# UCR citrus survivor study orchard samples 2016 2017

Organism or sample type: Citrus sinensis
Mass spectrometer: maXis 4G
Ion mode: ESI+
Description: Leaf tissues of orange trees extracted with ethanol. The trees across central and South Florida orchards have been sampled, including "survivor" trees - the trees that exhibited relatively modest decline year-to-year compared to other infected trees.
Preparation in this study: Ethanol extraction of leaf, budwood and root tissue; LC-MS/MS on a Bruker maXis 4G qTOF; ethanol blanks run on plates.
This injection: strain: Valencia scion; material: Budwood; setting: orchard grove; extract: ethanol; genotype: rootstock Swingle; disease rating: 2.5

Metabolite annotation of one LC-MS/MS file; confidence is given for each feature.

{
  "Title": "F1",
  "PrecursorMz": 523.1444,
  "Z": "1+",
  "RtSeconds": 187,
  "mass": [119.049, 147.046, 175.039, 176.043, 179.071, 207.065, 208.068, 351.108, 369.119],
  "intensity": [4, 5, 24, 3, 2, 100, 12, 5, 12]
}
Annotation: C24H27O13+; most likely C24H26O13 as [M+H]+. No structure assigned. Class: Organooxygen compounds. Confidence 0.99.
Fragment ions: 369.119: C17H21O9+; 351.108: C17H19O8+; 207.065: C11H11O4+; 175.039: C10H7O3+; 147.046: C9H7O2+; 119.049: C8H7O+

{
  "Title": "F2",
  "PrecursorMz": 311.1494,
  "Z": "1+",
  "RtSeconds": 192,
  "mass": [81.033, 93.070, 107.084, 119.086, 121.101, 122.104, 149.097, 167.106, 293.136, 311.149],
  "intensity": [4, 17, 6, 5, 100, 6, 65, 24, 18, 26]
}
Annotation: Ion formula C16H23O6+; adduct and structure open. May be an in-source fragment. Confidence 1.00.
Fragment ions: 311.149: C16H23O6+ (precursor); 167.106: C10H15O2+; 149.097: C10H13O+; 121.101: C9H13+; 119.086: C9H11+; 107.084: C8H11+; 93.070: C7H9+; 81.033: C5H5O+

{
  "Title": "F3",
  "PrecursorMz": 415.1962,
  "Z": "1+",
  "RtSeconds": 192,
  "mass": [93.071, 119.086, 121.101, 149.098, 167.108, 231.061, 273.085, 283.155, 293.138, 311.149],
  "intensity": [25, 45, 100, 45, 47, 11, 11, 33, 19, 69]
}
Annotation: Ion formula C20H31O9+; adduct and structure open. Confidence 0.99.
Fragment ions: 311.149: C16H23O6+; 293.138: C16H21O5+; 283.155: C15H23O5+; 167.108: C10H15O2+; 121.101: C9H13+; 119.086: C9H11+; 93.071: C7H9+

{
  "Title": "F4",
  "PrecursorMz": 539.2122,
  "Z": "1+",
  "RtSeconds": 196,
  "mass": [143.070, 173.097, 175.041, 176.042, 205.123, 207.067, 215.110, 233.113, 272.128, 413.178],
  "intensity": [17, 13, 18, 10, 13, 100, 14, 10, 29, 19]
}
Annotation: Ion formula C26H35O12+; adduct and structure open. Confidence 0.90.
Fragment ions: 413.178: C20H29O9+; 207.067: C11H11O4+; 205.123: C13H17O2+; 175.041: C10H7O3+; 173.097: C12H13O+; 143.070: C7H11O3+

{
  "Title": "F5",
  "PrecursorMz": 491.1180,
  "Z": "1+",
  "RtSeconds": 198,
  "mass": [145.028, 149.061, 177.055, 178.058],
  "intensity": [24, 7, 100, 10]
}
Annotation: Ion formula C23H23O12+; adduct and structure open. Class: Cinnamic acids and derivatives. Confidence 0.98.
Fragment ions: 177.055: C10H9O3+; 149.061: C9H9O2+; 145.028: C9H5O2+

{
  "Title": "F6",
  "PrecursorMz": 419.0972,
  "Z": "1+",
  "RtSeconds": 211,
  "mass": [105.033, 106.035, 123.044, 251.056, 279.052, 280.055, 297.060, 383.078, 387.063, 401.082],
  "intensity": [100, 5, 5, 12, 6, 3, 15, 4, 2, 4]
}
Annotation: Ion formula C20H19O10+; adduct and structure open. Class: Organooxygen compounds. Confidence 0.99.
Fragment ions: 383.078: C20H15O8+; 297.060: C13H13O8+; 279.052: C13H11O7+; 251.056: C12H11O6+; 123.044: C7H7O2+; 105.033: C7H5O+

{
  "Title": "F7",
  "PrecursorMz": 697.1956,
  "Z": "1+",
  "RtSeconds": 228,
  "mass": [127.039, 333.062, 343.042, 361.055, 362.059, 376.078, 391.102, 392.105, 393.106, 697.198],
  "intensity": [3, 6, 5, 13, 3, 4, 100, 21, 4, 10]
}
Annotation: C31H37O18+; most likely C31H36O18 as [M+H]+. No structure assigned. Confidence 0.96.
Fragment ions: 697.198: C31H37O18+ (precursor); 391.102: C19H19O9+; 361.055: C17H13O9+; 333.062: C16H13O8+
Possible structures for C31H36O18 [M+H]+ (probability): 0.26 COc1cc(-c2oc3c(OC)c(O)c(OC)c(OC)c3c(=O)c2OC2OC(COC(=O)CC(C)(O)CC(=O)O)C(O)C(O)C2O)ccc1O; 0.74 none of these

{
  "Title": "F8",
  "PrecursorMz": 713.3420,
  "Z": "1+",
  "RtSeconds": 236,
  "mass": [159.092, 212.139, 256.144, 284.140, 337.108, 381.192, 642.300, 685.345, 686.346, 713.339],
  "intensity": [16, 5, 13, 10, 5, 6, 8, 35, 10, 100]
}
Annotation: C37H45N8O7+; most likely C37H44N8O7 as [M+H]+. No structure assigned. Class: Carboxylic acids and derivatives. Confidence 0.97.
Fragment ions: 713.339: C37H45N8O7+ (precursor); 685.345: C36H45N8O6+; 642.300: C34H40N7O6+; 284.140: C16H18N3O2+; 256.144: C15H18N3O+; 212.139: C10H18N3O2+; 159.092: C10H11N2+
Possible structures for C37H44N8O7 [M+H]+ (probability): 0.21 CC1NC(=O)CNC(=O)CNC(=O)C(Cc2ccccc2)NC(=O)C(Cc2c[nH]c3ccccc23)NC(=O)C2CCCN2C(=O)C2CCCN2C1=O (in silico); 0.79 none of these

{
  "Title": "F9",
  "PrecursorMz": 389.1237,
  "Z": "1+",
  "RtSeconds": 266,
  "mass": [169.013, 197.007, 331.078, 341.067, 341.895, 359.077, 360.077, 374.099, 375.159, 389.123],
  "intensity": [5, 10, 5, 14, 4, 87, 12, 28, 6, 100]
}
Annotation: C20H21O8+; most likely C20H20O8 as [M+H]+. No structure assigned. Class: Flavonoids. Confidence 0.93.
Fragment ions: 389.123: C20H21O8+ (precursor); 359.077: C18H15O8+; 341.067: C18H13O7+; 169.013: C7H5O5+

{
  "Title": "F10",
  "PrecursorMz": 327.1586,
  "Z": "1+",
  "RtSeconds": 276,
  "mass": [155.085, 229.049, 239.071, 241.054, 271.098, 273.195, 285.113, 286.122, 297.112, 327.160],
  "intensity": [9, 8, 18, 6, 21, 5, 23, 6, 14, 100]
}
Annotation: Ion formula C20H23O4+; adduct and structure open. Confidence 0.97.
Fragment ions: 297.112: C18H17O4+; 285.113: C17H17O4+; 271.098: C16H15O4+; 239.071: C15H11O3+; 229.049: C13H9O4+; 155.085: C12H11+
Possible structures for C20H22O4 [M+H]+ (probability): 0.30 Dentatin, C=CC(C)(C)c1c2c(c(OC)c3ccc(=O)oc13)C=CC(C)(C)O2; 0.12 Dehydrodieugenol, C=CCc1cc(OC)c(O)c(-c2cc(CC=C)cc(OC)c2O)c1; 0.10 C=CCc1cc(OC)c(O)c(-c2cc(CC=C)c(O)c(OC)c2)c1; 0.09 C=CCc1cc(O)c(O)c(-c2cc(CC=C)cc(OC)c2OC)c1; 0.39 none of these

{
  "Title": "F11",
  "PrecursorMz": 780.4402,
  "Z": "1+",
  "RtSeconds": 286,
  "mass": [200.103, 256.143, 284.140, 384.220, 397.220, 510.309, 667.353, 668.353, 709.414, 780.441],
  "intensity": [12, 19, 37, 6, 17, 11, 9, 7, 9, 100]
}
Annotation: C39H58N9O8+; most likely C39H57N9O8 as [M+H]+. No structure assigned. Class: Carboxylic acids and derivatives. Confidence 0.93.
Fragment ions: 780.441: C39H58N9O8+ (precursor); 667.353: C33H47N8O7+; 284.140: C16H18N3O2+; 200.103: C8H14N3O3+

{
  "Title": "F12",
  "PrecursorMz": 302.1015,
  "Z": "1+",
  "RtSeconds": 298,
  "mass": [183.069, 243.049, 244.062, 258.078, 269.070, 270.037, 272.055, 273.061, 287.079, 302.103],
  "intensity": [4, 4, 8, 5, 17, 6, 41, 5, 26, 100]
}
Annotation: C16H16NO5+; most likely C16H15NO5 as [M+H]+. No structure assigned. Class: Quinolines and derivatives. Confidence 0.95.
Fragment ions: 302.103: C16H16NO5+ (precursor); 272.055: C14H10NO5+; 258.078: C14H12NO4+; 244.062: C13H10NO4+
Possible structures for C16H15NO5 [M+H]+ (probability): 0.30 Citrusinine I, COc1cc(O)c2c(=O)c3cccc(O)c3n(C)c2c1OC; 0.06 1,5-dihydroxy-2,3-dimethoxy-10-methyl-9-acridone, COc1cc2c(c(O)c1OC)c(=O)c1cccc(O)c1n2C; 0.64 none of these

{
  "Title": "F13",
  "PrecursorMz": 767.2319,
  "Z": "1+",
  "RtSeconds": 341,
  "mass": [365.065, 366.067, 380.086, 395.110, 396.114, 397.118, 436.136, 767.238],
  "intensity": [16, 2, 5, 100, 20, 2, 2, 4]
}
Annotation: Ion formula C40H40NaO14+; adduct and structure open. Class: Flavonoids. Confidence 1.00.

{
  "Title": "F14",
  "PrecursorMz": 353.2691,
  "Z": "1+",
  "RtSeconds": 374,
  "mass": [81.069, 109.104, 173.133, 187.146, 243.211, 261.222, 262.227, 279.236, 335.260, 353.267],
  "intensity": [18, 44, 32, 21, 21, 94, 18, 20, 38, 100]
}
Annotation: Ion formula C21H37O4+; adduct and structure open. Confidence 1.00.
Fragment ions: 353.267: C21H37O4+ (precursor); 335.260: C21H35O3+; 261.222: C18H29O+; 243.211: C18H27+; 173.133: C13H17+; 81.069: C6H9+

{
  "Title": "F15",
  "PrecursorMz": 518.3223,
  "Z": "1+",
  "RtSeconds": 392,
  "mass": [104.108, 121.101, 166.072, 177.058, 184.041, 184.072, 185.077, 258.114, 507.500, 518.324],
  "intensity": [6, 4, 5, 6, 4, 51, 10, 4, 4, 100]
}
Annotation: LPC 18:3, C26H48NO7P, [M+H]+; lysophosphatidylcholine by its class-specific fragments.
Fragment ions: 518.324: C26H49NO7P+ (precursor); 258.114: C15H16NO3+; 184.072: C5H15NO4P+; 184.041: C11H6NO2+; 121.101: C9H13+; 104.108: C5H14NO+

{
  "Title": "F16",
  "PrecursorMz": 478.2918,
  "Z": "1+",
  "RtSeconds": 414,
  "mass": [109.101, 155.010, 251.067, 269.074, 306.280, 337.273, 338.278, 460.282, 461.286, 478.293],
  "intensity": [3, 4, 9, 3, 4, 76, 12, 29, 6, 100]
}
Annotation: Level 3: LPE 18:2 | C23H44NO7P | [M+H]+.
Fragment ions: 478.293: C23H45NO7P+ (precursor); 460.282: C23H43NO6P+; 337.273: C21H37O3+; 306.280: C20H36NO+; 251.067: C9H16O6P+; 155.010: C3H8O5P+; 109.101: C8H13+

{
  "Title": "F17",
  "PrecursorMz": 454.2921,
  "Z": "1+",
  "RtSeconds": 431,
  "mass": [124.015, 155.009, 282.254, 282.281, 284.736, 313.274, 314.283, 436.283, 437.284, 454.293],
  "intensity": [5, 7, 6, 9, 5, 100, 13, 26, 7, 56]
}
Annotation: LPE 16:0, C21H44NO7P, [M+H]+; lysophosphatidylethanolamine by its class-specific fragments.
Fragment ions: 454.293: C21H45NO7P+ (precursor); 436.283: C21H43NO6P+; 313.274: C19H37O3+; 282.281: C18H36NO+; 155.009: C3H8O5P+; 124.015: C2H7NO3P+

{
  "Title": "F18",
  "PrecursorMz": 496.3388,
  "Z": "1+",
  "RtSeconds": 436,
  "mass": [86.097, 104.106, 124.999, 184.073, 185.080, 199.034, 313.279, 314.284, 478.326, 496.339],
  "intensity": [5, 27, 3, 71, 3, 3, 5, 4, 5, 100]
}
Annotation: Fragments are those of a lysophosphatidylcholine. Mass fits LPC 16:0, C24H50NO7P, as [M+H]+.
Fragment ions: 496.339: C24H51NO7P+ (precursor); 314.284: C22H36N+; 184.073: C5H15NO4P+; 124.999: C2H6O4P+; 104.106: C5H14NO+; 86.097: C5H12N+

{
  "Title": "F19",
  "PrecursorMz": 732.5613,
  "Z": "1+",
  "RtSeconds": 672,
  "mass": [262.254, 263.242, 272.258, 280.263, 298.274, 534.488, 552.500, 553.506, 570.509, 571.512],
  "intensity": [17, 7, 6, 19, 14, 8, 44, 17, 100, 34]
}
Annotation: C40H78NO10+; most likely C40H77NO10 as [M+H]+. No structure assigned. Class: Sphingolipids. Confidence 0.98.
Fragment ions: 570.509: C34H68NO5+; 552.500: C34H66NO4+; 534.488: C34H64NO3+; 298.274: C18H36NO2+; 280.263: C18H34NO+; 272.258: C16H34NO2+; 262.254: C18H32N+

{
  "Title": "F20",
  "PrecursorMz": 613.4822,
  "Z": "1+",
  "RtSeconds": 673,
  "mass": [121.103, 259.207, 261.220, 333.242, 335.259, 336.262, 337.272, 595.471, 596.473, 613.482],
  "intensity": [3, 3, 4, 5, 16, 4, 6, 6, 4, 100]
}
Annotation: C39H65O5+; most likely C39H64O5 as [M+H]+. No structure assigned. Class: Glycerolipids. Confidence 0.91.
Fragment ions: 613.482: C39H65O5+ (precursor); 595.471: C39H63O4+; 337.272: C21H37O3+; 335.259: C21H35O3+; 333.242: C21H33O3+; 261.220: C18H29O+; 259.207: C18H27O+

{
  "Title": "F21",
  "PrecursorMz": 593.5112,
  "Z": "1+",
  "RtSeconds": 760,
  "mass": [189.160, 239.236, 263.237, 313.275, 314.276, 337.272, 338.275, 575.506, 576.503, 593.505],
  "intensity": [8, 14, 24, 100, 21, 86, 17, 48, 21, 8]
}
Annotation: C37H69O5+; most likely C37H68O5 as [M+H]+. No structure assigned. Class: Glycerolipids. Confidence 0.95.
Fragment ions: 575.506: C37H67O4+; 337.272: C21H37O3+; 313.275: C19H37O3+; 263.237: C18H31O+; 239.236: C16H31O+
